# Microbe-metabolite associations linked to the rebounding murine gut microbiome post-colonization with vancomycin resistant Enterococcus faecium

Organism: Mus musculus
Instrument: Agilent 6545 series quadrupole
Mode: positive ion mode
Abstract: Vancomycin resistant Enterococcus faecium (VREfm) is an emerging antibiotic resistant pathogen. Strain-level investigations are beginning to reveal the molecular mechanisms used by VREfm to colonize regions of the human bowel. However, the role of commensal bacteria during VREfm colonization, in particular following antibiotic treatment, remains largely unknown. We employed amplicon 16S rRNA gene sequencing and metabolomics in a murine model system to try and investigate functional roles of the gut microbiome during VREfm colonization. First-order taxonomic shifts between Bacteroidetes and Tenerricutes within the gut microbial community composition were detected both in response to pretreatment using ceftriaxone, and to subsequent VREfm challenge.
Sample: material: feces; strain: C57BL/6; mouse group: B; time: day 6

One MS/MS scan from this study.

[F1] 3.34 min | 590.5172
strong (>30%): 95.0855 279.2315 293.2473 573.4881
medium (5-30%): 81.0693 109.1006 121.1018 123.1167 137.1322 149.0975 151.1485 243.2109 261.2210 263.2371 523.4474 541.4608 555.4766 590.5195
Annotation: Best ion formula, uncertain: C37H68NO4+. Estimated probability 0.67.
Possible structures for C37H64O4 [M+NH4]+ (probability): CCCCCC=CCC=CCCCCCCCC(=O)OC(C=CCC=CCCCCCC)CCCCCCC(=O)O: 0.15; CCCCCC=CCC=CC(CCCCCCC(=O)O)OC(=O)CCCCCCCC=CCC=CCCCCCC: 0.09; CCCCCC=CCC=CCCCCCCCC(=O)OC(C=CC=CCCCCCCCC(=O)OC)CCCCC (in silico): 0.03; other: 0.73
Peak assignments: 590.5195 C37H68NO4+ (precursor); 573.4881 C37H65O4+; 555.4766 C37H63O3+; 541.4608 C36H61O3+; 293.2473 C19H33O2+; 279.2315 C18H31O2+; 263.2371 C18H31O+; 261.2210 C18H29O+; 243.2109 C18H27+; 151.1485 C11H19+; 137.1322 C10H17+; 123.1167 C9H15+; 121.1018 C9H13+; 109.1006 C8H13+; 95.0855 C7H11+; 81.0693 C6H9+
